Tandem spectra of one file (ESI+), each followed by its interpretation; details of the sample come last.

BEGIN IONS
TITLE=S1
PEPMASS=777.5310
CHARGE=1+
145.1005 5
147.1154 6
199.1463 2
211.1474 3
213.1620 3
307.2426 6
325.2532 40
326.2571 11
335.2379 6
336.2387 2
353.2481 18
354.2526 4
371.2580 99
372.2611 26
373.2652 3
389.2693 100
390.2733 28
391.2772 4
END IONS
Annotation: Composition C48H73O8+; not identified further. Likely class: Steroids and steroid derivatives. Retention time: 5.1 min.
Annotated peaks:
145.1005: C11H13+
307.2426: C23H31+
325.2532: C23H33O+
335.2379: C24H31O+
353.2481: C24H33O2+
371.2580: C24H35O3+
389.2693: C24H37O4+

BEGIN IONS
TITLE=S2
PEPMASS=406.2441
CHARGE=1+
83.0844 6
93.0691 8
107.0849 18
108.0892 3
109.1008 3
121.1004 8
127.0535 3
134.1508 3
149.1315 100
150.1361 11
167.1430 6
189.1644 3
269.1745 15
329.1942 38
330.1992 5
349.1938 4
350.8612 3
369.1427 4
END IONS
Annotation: C19H36NO8+; most likely C19H32O8 as [M+NH4]+. No structure assigned. Likely class: Carboxylic acids and derivatives. Retention time: 5.2 min.
Annotated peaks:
83.0844: C6H11+
93.0691: C7H9+
107.0849: C8H11+
121.1004: C9H13+
149.1315: C11H17+
167.1430: C11H19O+
269.1745: C15H25O4+
329.1942: C17H29O6+ (loss of C2H7NO2)

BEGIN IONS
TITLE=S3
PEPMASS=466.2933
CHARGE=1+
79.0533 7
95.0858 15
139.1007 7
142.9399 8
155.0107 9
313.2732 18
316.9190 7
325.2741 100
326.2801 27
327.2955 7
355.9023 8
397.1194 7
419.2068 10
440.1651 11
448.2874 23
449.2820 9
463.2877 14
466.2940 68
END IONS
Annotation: LPE 17:1, C22H44NO7P, [M+H]+; lysophosphatidylethanolamine by its class-specific fragments. Retention time: 5.7 min.
Annotated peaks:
79.0533: C6H7+
95.0858: C7H11+
155.0107: C3H8O5P+
313.2732: C19H37O3+
325.2741: C20H37O3+
466.2940: C22H45NO7P+ (precursor)

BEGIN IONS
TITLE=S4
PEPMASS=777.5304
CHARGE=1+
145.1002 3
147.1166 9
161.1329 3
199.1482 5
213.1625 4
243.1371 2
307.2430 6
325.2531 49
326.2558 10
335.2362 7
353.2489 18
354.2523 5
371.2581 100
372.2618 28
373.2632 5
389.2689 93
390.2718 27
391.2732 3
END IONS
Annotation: Composition C48H73O8+; not identified further. Likely class: Steroids and steroid derivatives. Retention time: 5.1 min.
Annotated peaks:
147.1166: C11H15+
199.1482: C15H19+
213.1625: C16H21+
307.2430: C23H31+
325.2531: C23H33O+
335.2362: C24H31O+
353.2489: C24H33O2+
371.2581: C24H35O3+
389.2689: C24H37O4+

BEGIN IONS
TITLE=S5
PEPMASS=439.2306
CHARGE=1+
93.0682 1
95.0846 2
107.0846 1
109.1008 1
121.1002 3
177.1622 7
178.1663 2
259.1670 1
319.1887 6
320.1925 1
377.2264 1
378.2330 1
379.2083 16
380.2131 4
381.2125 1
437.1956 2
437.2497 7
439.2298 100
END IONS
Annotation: C21H36NaO8+; most likely C21H36O8 as [M+Na]+. No structure assigned. Likely class: Carboxylic acids and derivatives. Retention time: 5.7 min.
Annotated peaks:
95.0846: C7H11+
107.0846: C8H11+
109.1008: C8H13+
121.1002: C9H13+
259.1670: C15H24NaO2+
379.2083: C19H32NaO6+ (loss of C2H4O2)
439.2298: C21H36NaO8+ (precursor)

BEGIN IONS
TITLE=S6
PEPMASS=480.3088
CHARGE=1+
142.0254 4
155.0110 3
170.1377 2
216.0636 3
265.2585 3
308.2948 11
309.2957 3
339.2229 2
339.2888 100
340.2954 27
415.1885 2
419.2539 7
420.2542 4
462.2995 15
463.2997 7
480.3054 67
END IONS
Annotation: Level 3: LPE 18:1 | C23H46NO7P | [M+H]+. Retention time: 5.9 min.
Annotated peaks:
308.2948: C20H38NO+
339.2888: C21H39O3+
419.2539: C21H40O6P+ (loss of C2H7NO)
462.2995: C23H45NO6P+ (loss of H2O)
480.3054: C23H47NO7P+ (precursor)

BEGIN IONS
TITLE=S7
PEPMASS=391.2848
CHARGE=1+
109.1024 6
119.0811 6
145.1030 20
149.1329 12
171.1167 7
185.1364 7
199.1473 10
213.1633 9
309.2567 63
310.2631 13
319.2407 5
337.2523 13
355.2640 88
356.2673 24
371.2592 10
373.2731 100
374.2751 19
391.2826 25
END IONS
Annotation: [M+H]+ of C24H38O4. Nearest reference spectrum 12-Ketolithocholic acid, CC(CCC(=O)O)C1CCC2C3CCC4CC(O)CCC4(C)C3CC(=O)C12C; the fit is partial, so an isomer is as likely. Belongs to Lipids and lipid-like molecules > Steroids and steroid derivatives. Retention time: 5.1 min.
Annotated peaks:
149.1329: C11H17+
199.1473: C15H19+
213.1633: C16H21+
309.2567: C23H33+ (loss of CH6O4)
310.2631: C23H34+•
319.2407: C24H31+ (loss of H8O4)
337.2523: C24H33O+ (loss of 3 H2O)
355.2640: C24H35O2+ (loss of 2 H2O)
373.2731: C24H37O3+ (loss of H2O)
391.2826: C24H39O4+ (precursor)

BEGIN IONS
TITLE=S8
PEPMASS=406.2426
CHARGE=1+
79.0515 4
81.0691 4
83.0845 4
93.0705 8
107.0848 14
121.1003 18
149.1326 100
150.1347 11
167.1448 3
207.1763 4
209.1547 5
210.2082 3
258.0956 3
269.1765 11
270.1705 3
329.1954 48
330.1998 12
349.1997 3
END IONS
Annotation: C19H36NO8+; most likely C19H32O8 as [M+NH4]+. No structure assigned. Likely class: Carboxylic acids and derivatives. Retention time: 5.2 min.
Annotated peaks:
81.0691: C6H9+
93.0705: C7H9+
107.0848: C8H11+
121.1003: C9H13+
149.1326: C11H17+
269.1765: C18H23NO+•
329.1954: C17H29O6+ (loss of C2H7NO2)

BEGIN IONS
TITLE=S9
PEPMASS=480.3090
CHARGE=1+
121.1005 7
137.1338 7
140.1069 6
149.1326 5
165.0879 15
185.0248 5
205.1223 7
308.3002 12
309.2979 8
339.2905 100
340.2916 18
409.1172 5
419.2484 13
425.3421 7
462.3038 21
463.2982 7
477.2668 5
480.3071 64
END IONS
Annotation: lysophosphatidylethanolamine; LPE 18:1; C23H46NO7P; [M+H]+. Retention time: 5.9 min.
Annotated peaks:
121.1005: C9H13+
140.1069: C8H14NO+
149.1326: C11H17+
205.1223: C13H17O2+
339.2905: C21H39O3+
480.3071: C23H47NO7P+ (precursor)

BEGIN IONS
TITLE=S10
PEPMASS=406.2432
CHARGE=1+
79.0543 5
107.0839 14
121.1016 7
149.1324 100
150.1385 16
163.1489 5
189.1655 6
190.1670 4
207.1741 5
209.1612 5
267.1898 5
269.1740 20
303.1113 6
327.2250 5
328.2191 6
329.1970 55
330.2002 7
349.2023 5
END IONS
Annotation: C19H36NO8+; most likely C19H32O8 as [M+NH4]+. No structure assigned. Likely class: Carboxylic acids and derivatives. Retention time: 5.2 min.
Annotated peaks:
79.0543: C6H7+
121.1016: C9H13+
149.1324: C11H17+
207.1741: C14H23O+
269.1740: C15H25O4+
329.1970: C17H29O6+ (loss of C2H7NO2)

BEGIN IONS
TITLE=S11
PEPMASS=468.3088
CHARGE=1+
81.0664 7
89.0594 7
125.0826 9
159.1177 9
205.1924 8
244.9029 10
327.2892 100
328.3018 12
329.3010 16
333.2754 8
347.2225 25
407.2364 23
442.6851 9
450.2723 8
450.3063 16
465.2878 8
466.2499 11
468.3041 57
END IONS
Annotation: [M+H]+ of LPE 17:0, C22H46NO7P (rule-based lipid annotation). Retention time: 6.1 min.
Annotated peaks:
89.0594: C4H9O2+
327.2892: C20H39O3+
468.3041: C22H47NO7P+ (precursor)

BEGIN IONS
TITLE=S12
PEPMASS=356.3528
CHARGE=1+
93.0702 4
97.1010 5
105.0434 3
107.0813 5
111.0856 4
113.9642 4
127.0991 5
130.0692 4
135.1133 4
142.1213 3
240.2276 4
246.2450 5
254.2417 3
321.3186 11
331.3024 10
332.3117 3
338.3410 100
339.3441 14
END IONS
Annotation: C22H46NO2+; most likely C22H45NO2 as [M+H]+. No structure assigned. Retention time: 7.1 min.
Annotated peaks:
97.1010: C7H13+
338.3410: C22H44NO+ (loss of H2O)

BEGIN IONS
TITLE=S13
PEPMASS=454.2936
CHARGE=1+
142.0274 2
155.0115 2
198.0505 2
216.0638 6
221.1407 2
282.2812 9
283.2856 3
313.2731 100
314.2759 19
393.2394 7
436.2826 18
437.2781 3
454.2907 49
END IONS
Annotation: [M+H]+ of LPE 16:0, C21H44NO7P; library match, given at the level the spectrum supports. Compound class: lysophosphatidylethanolamine. Retention time: 5.8 min.
Annotated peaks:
313.2731: C19H37O3+
393.2394: C19H38O6P+ (loss of C2H7NO)
436.2826: C21H43NO6P+ (loss of H2O)
454.2907: C21H45NO7P+ (precursor)

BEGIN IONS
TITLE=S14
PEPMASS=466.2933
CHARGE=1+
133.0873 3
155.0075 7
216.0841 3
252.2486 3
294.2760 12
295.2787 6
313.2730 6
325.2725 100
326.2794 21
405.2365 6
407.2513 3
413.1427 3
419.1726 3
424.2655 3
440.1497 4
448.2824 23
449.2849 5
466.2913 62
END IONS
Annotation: Lipid: LPE 17:1 (C22H44NO7P, [M+H]+). Retention time: 5.7 min.
Annotated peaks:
313.2730: C19H37O3+
325.2725: C20H37O3+
448.2824: C22H43NO6P+ (loss of H2O)
466.2913: C22H45NO7P+ (precursor)

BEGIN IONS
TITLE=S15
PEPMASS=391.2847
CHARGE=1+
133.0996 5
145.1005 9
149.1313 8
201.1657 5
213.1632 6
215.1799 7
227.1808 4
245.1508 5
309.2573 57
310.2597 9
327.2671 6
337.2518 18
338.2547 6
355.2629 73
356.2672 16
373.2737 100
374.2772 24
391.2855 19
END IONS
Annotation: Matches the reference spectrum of 12-Ketolithocholic acid. Formula C24H38O4, ion [M+H]+, structure CC(CCC(=O)O)C1CCC2C3CCC4CC(O)CCC4(C)C3CC(=O)C12C. Compound class: Lipids and lipid-like molecules / Steroids and steroid derivatives. Retention time: 5.1 min.
Annotated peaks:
145.1005: C11H13+
149.1313: C11H17+
213.1632: C16H21+
215.1799: C16H23+
309.2573: C23H33+ (loss of CH6O4)
327.2671: C23H35O+ (loss of CH2O2 + H2O)
337.2518: C24H33O+ (loss of 3 H2O)
355.2629: C24H35O2+ (loss of 2 H2O)
373.2737: C24H37O3+ (loss of H2O)
391.2855: C24H39O4+ (precursor)

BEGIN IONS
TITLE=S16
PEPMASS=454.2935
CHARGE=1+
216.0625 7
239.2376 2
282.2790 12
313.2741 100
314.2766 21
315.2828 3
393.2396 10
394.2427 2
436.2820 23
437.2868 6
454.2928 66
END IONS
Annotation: Level 3: LPE 16:0 | C21H44NO7P | [M+H]+. Retention time: 5.8 min.
Annotated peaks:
216.0625: C5H15NO6P+
282.2790: C18H36NO+
313.2741: C19H37O3+
393.2396: C19H38O6P+ (loss of C2H7NO)
436.2820: C21H43NO6P+ (loss of H2O)
454.2928: C21H45NO7P+ (precursor)

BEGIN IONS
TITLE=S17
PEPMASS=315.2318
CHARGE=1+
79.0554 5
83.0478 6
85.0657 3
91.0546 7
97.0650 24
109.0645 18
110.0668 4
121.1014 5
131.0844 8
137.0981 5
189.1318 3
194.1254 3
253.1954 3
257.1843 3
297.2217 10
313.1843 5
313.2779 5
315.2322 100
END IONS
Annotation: Composition C21H31O2+; not identified further. Likely class: Steroids and steroid derivatives. Retention time: 5.5 min.
Annotated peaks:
91.0546: C7H7+
97.0650: C6H9O+
109.0645: C7H9O+
121.1014: C9H13+
131.0844: C10H11+
253.1954: C19H25+ (loss of C2H6O2)
297.2217: C21H29O+ (loss of H2O)
315.2322: C21H31O2+ (precursor)
Chance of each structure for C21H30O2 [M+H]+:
progesterone, CC(=O)C1CCC2C3CCC4=CC(=O)CCC4(C)C3CCC12C 0.26
CC12CCC3C4CCC(=O)C=C4CCC3C1CCC21CCCO1 0.04
Vinyltestosterone, C=CC1(O)CCC2C3CCC4=CC(=O)CCC4(C)C3CCC21C 0.04
none of these 0.66

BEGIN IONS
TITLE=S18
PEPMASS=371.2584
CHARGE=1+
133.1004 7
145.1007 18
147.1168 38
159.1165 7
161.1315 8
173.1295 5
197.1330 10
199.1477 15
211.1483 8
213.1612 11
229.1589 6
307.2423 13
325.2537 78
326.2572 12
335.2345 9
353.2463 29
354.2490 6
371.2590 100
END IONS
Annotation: Composition C24H35O3+; not identified further. Likely class: Steroids and steroid derivatives. Retention time: 5.1 min.
Annotated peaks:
133.1004: C10H13+
145.1007: C11H13+
147.1168: C11H15+
159.1165: C12H15+
161.1315: C12H17+
197.1330: C15H17+
199.1477: C15H19+
211.1483: C16H19+
229.1589: C16H21O+
307.2423: C23H31+ (loss of CH2O2 + H2O)
325.2537: C23H33O+ (loss of CH2O2)
335.2345: C24H31O+ (loss of 2 H2O)
353.2463: C24H33O2+ (loss of H2O)
371.2590: C24H35O3+ (precursor)

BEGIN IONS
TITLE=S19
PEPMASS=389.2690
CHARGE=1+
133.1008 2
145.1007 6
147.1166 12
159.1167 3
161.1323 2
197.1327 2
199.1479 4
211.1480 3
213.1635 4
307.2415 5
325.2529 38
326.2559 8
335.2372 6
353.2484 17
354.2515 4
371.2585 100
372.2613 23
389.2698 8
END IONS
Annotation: Composition C24H37O4+; not identified further. Likely class: Steroids and steroid derivatives. Retention time: 5.1 min.
Annotated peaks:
145.1007: C11H13+
147.1166: C11H15+
307.2415: C23H31+ (loss of CH6O4)
325.2529: C23H33O+ (loss of CH2O2 + H2O)
335.2372: C24H31O+ (loss of 3 H2O)
353.2484: C24H33O2+ (loss of 2 H2O)
371.2585: C24H35O3+ (loss of H2O)
389.2698: C24H37O4+ (precursor)

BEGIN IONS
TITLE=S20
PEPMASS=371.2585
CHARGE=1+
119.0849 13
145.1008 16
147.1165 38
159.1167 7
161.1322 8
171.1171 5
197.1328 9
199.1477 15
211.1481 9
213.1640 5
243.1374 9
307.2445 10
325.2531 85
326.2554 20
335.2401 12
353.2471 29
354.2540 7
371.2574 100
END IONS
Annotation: Composition C24H35O3+; not identified further. Likely class: Steroids and steroid derivatives. Retention time: 5.1 min.
Annotated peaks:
119.0849: C9H11+
145.1008: C11H13+
147.1165: C11H15+
159.1167: C12H15+
161.1322: C12H17+
171.1171: C13H15+
197.1328: C15H17+
199.1477: C15H19+
211.1481: C16H19+
213.1640: C16H21+
243.1374: C16H19O2+
325.2531: C23H33O+ (loss of CH2O2)
353.2471: C24H33O2+ (loss of H2O)
371.2574: C24H35O3+ (precursor)

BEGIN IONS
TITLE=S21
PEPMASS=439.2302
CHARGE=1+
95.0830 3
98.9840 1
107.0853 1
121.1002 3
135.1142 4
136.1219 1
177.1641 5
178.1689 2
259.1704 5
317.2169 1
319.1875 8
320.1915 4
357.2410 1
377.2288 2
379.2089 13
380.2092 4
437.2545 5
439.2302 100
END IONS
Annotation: C21H36NaO8+; most likely C21H36O8 as [M+Na]+. No structure assigned. Likely class: Carboxylic acids and derivatives. Retention time: 5.7 min.
Annotated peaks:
107.0853: C8H11+
121.1002: C9H13+
177.1641: C13H21+
319.1875: C17H28NaO4+
377.2288: C20H34NaO5+ (loss of CH2O3)
379.2089: C19H32NaO6+ (loss of C2H4O2)
439.2302: C21H36NaO8+ (precursor)

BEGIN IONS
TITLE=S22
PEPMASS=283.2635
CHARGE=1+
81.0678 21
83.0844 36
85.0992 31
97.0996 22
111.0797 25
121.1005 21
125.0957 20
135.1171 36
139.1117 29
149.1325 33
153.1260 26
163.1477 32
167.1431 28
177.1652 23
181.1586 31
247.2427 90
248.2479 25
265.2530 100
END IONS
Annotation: Composition C18H35O2+; not identified further. Retention time: 6.4 min.
Annotated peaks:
83.0844: C6H11+
111.0797: C7H11O+
121.1005: C9H13+
125.0957: C8H13O+
135.1171: C10H15+
139.1117: C9H15O+
149.1325: C11H17+
167.1431: C11H19O+
181.1586: C12H21O+
247.2427: C18H31+ (loss of 2 H2O)
265.2530: C18H33O+ (loss of H2O)

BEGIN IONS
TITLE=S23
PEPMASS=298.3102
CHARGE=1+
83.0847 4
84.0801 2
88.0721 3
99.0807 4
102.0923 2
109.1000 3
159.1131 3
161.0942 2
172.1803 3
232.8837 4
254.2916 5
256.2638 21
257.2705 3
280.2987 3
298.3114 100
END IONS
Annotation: C19H40NO+; most likely C19H39NO as [M+H]+. No structure assigned. Retention time: 7.9 min.
Annotated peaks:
83.0847: C6H11+
84.0801: C5H10N+
99.0807: C6H11O+
109.1000: C8H13+
256.2638: C16H34NO+ (loss of C3H6)
280.2987: C19H38N+ (loss of H2O)
298.3114: C19H40NO+ (precursor)
Chance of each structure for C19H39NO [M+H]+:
Palmitoylisopropylamide, CCCCCCCCCCCCCCCC(=O)NC(C)C 0.16
Hexadecanoic acid propylamide, CCCCCCCCCCCCCCCC(=O)NCCC 0.08
none of these 0.76

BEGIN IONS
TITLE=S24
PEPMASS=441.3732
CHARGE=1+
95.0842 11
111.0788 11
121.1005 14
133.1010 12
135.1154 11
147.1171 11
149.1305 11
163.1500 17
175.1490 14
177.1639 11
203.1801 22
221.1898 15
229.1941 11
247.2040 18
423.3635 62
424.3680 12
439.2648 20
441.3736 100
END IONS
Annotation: Composition C30H49O2+; not identified further. Retention time: 6.6 min.
Annotated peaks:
121.1005: C9H13+
133.1010: C10H13+
147.1171: C11H15+
177.1639: C13H21+
203.1801: C15H23+
221.1898: C15H25O+
229.1941: C17H25+
247.2040: C17H27O+
423.3635: C30H47O+ (loss of H2O)
441.3736: C30H49O2+ (precursor)

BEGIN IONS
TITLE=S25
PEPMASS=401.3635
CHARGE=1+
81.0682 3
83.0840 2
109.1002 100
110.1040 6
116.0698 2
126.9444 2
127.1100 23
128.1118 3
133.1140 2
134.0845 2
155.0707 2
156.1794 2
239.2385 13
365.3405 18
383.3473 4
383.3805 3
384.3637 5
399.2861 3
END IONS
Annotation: Composition C24H49O4+; not identified further. Another ion of the same compound would help confirm this. Retention time: 7.8 min.
Annotated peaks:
109.1002: C8H13+
365.3405: C24H45O2+ (loss of 2 H2O)

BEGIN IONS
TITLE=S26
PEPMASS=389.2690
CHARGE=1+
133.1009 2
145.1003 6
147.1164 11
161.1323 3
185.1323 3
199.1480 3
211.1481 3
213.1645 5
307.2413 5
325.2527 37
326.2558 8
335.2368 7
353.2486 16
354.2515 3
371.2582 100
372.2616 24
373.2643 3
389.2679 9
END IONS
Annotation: Composition C24H37O4+; not identified further. Likely class: Steroids and steroid derivatives. Retention time: 5.1 min.
Annotated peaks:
145.1003: C11H13+
147.1164: C11H15+
213.1645: C16H21+
307.2413: C23H31+ (loss of CH6O4)
325.2527: C23H33O+ (loss of CH2O2 + H2O)
335.2368: C24H31O+ (loss of 3 H2O)
353.2486: C24H33O2+ (loss of 2 H2O)
371.2582: C24H35O3+ (loss of H2O)
389.2679: C24H37O4+ (precursor)

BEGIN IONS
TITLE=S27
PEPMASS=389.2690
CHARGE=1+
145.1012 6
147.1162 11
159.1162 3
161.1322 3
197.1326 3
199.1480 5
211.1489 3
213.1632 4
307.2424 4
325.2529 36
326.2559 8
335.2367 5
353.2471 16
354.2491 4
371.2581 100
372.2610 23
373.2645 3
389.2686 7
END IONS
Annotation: Composition C24H37O4+; not identified further. Likely class: Steroids and steroid derivatives. Retention time: 5.1 min.
Annotated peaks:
145.1012: C11H13+
147.1162: C11H15+
199.1480: C15H19+
213.1632: C16H21+
307.2424: C23H31+ (loss of CH6O4)
325.2529: C23H33O+ (loss of CH2O2 + H2O)
335.2367: C24H31O+ (loss of 3 H2O)
353.2471: C24H33O2+ (loss of 2 H2O)
371.2581: C24H35O3+ (loss of H2O)
389.2686: C24H37O4+ (precursor)

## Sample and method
Organism or sample type: Homo sapiens
MS platform: maXis
Study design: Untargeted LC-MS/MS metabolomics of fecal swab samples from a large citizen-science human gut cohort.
Material: feces
Extract: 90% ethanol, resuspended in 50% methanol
Clinical group: healthy
Study: AmericanGut3K dataset
MassIVE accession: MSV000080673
